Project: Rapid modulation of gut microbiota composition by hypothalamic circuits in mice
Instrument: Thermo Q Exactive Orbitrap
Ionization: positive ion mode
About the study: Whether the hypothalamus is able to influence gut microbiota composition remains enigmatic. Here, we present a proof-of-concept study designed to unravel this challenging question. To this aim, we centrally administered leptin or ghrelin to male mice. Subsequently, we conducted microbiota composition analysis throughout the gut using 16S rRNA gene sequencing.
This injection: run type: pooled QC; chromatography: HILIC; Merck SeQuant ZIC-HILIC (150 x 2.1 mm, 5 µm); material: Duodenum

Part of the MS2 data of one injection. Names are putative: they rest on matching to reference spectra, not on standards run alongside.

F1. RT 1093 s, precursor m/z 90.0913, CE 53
56.0497 2
70.0653 10
72.0809 100 C4H10N+
90.0914 56 C4H12NO+ precursor
Best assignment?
C4H12NO+; most likely C4H11NO as [M+H]+. No structure assigned.
Possible structures for C4H11NO [M+H]+ (probability): Dimethylethanolamine, CN(C)CCO (0.21); something else (0.79)

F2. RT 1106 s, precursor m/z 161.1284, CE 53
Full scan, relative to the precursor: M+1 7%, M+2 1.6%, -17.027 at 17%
56.0499 13 C3H6N+
67.0543 3
74.0600 3
84.0809 100 C5H10N+
92.0040 2
144.1021 25 C7H14NO2+
161.1284 3 C7H17N2O2+ precursor
Identity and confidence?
Composition C7H17N2O2+; not identified further.

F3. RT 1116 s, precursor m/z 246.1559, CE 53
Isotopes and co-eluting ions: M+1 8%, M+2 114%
60.0560 10
70.0653 100 C4H8N+
71.0493 2
92.0034 4
98.0604 4
112.0870 6 C5H10N3+
127.9919 2
170.0815 2
175.1192 4
229.1285 3
246.1564 48 C9H20N5O3+ precursor
Identity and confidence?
C9H20N5O3+; most likely C9H19N5O3 as [M+H]+. No structure assigned.
Possible structures for C9H19N5O3 [M+H]+ (probability): Arginylalanine, CC(NC(=O)C(N)CCCNC(=N)N)C(=O)O (0.24); alanylarginine, CC(N)C(=O)NC(CCCN=C(N)N)C(=O)O (0.05); something else (0.71)

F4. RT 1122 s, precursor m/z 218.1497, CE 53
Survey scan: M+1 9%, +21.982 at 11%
56.0501 9 C3H6N+
61.0439 2
67.0547 3
84.0809 100 C5H10N+
92.0002 3
92.0052 3
101.0149 2
129.1031 5 C6H13N2O+
130.0871 2
147.1139 3
153.9365 3
160.0764 7
201.1240 6 C9H17N2O3+
218.1502 16 C9H20N3O3+ precursor
Which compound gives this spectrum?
Composition C9H20N3O3+; not identified further. Class: Carboxylic acids and derivatives.

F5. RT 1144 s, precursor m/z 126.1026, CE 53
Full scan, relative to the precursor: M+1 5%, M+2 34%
58.0141 4
67.0416 7
68.0498 21 C4H6N+
82.0651 7 C5H8N+
92.0019 4
109.0761 100 C6H9N2+
126.1027 26 C6H12N3+ precursor
What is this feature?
C6H12N3+; most likely C6H11N3 as [M+H]+. No structure assigned. Class: Organonitrogen compounds.

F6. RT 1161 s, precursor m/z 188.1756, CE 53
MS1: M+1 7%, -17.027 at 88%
54.0759 3
58.0656 4 C3H8N+
64.9277 10
72.0449 4 C3H6NO+
72.0809 100 C4H10N+
92.0048 3
100.0758 68 C5H10NO+
117.1032 4 C5H13N2O+
123.9645 5
146.9809 6
171.1492 15 C9H19N2O+
188.1761 26 C9H22N3O+ precursor
Identity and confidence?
Formula C9H21N3O, ion [M+H]+. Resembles N1-Acetylspermidine (CC(=O)NCCCNCCCCN) but not peak for peak; possibly an isomer.

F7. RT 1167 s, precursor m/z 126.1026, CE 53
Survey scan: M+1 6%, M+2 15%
67.0419 5
68.0497 22 C4H6N+
76.9741 3
81.0447 4 C4H5N2+
97.0763 7 C5H9N2+
109.0761 100 C6H9N2+
126.1026 31 C6H12N3+ precursor
What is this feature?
C6H12N3+; most likely C6H11N3 as [M+H]+. No structure assigned.

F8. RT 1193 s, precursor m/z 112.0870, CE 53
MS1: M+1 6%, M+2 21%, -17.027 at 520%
68.0497 17 C4H6N+
82.0526 2
83.0604 8 C4H7N2+
95.0605 100 C5H7N2+
112.0870 30 C5H10N3+ precursor
Best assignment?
[M+H]+ of Histamine (C5H9N3); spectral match. NCCc1c[nH]cn1

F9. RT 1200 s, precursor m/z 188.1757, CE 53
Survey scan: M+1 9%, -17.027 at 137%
58.0655 27 C3H8N+
60.0448 8 C2H6NO+
64.9275 30
72.0809 52 C4H10N+
84.0808 41 C5H10N+
92.0036 12
100.0757 11 C5H10NO+
112.1120 14 C7H14N+
114.0915 49 C6H12NO+
117.0944 7
123.9647 27
146.9806 10
171.1493 64 C9H19N2O+
188.1759 100 C9H22N3O+ precursor
Best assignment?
[M+H]+ of C9H21N3O. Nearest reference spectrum N8-Acetylspermidine, CC(O)=NCCCCNCCCN; the fit is partial, so an isomer is as likely.

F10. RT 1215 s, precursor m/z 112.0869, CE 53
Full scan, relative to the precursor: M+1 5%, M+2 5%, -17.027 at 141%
68.0497 17 C4H6N+
83.0604 9 C4H7N2+
95.0605 100 C5H7N2+
112.0871 28 C5H10N3+ precursor
Annotation?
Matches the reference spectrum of Histamine. Formula C5H9N3, ion [M+H]+, structure NCCc1c[nH]cn1.

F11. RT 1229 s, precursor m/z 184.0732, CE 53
60.0809 22 C3H10N+ protonated trimethylamine
71.0730 37
82.8842 12
86.0966 76 C5H12N+
92.0008 15
98.9842 86 H4O4P+
125.0002 69 C2H6O4P+
184.0734 100 C5H15NO4P+ precursor
Best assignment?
[M]+ of C5H15NO4P: Phosphocholine, C[N+](C)(C)CCOP(=O)([O-])O.
Possible structures for C5H14NO4P [M]+ (probability): Phosphocholine, C[N+](C)(C)CCOP(=O)([O-])O (0.95); something else (0.05)

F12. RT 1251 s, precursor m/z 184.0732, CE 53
71.0731 24
86.0965 64 C5H12N+
95.8734 11
98.9841 68 H4O4P+
125.0002 47 C2H6O4P+
162.9854 11
184.0736 100 C5H15NO4P+ precursor
What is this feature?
[M]+ of C5H15NO4P: Phosphocholine, C[N+](C)(C)CCOP(=O)([O-])O.
Possible structures for C5H14NO4P [M]+ (probability): Phosphocholine, C[N+](C)(C)CCOP(=O)([O-])O (0.93); something else (0.07)

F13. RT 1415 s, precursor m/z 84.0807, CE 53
56.0498 32 C3H6N+
74.0919 14
84.0810 100 C5H10N+ precursor
What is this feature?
Composition C5H10N+; not identified further.
Possible structures for C5H9N [M+H]+ (probability): Pentanenitrile, CCCCC#N (0.07); 2-Methylbutyronitrile, CCC(C)C#N (0.06); 1-methyl-1-azaspiro[2.2]pentane, CN1CC12CC2 (0.03); something else (0.84)

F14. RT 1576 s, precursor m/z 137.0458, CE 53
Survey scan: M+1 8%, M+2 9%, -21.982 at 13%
55.0295 11 C2H3N2+
63.9165 9
92.0033 18
94.0402 16 C4H4N3+
96.0449 9
110.0352 21 C4H4N3O+
137.0461 100 C5H5N4O+ precursor
Which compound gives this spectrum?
C5H5N4O+; most likely C5H4N4O as [M+H]+. No structure assigned.
Possible structures for C5H4N4O [M+H]+ (probability): Allopurinol, Oc1ncnc2n[nH]cc12 (0.47); something else (0.53)

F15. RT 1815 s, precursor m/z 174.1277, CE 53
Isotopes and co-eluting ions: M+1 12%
86.0959 23 C5H12N+
87.0998 23
91.0542 52 C7H7+
117.0576 26 C8H7N+•
118.0653 25 C8H8N+
132.0812 44 C9H10N+
174.1282 100 C12H16N+ precursor
Best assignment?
C12H16N+; most likely C12H15N as [M+H]+. No structure assigned.

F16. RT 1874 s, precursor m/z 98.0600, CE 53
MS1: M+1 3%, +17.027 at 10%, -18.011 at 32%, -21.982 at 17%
57.0338 4 C3H5O+
70.0652 11 C4H8N+
91.9570 3
98.0602 100 C5H8NO+ precursor
Best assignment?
Composition C5H8NO+; not identified further.

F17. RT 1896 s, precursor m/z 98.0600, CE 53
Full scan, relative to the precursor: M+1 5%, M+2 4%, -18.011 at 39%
70.0654 9 C4H8N+
78.8790 3
92.0014 4
98.0602 100 C5H8NO+ precursor
What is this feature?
Composition C5H8NO+; not identified further.
Possible structures (probability): Proline, O=C(O)C1CCCN1 as [M+H-H2O]+ (0.11); 3-prop-2-enylaziridin-2-one, C=CCC1NC1=O as [M+H]+ (0.04); something else (0.85)

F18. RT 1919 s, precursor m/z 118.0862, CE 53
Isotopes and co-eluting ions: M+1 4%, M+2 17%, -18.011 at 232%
55.0546 26 C4H7+
60.0069 7
72.0809 100 C4H10N+
98.0902 8
118.0864 27 C5H12NO2+ precursor
Identity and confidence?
Composition C5H12NO2+; not identified further. Class: Carboxylic acids and derivatives.

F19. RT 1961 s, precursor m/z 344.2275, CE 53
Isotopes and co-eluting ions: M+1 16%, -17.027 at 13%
55.9561 16
78.0660 17
89.0599 38 C4H9O2+
89.1248 17
327.2020 100 C14H31O8+
What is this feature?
[M+NH4]+ of C14H30O8: heptaethylene glycol, OCCOCCOCCOCCOCCOCCOCCO.
Possible structures for C14H30O8 [M+NH4]+ (probability): heptaethylene glycol, OCCOCCOCCOCCOCCOCCOCCO (0.90); something else (0.10)
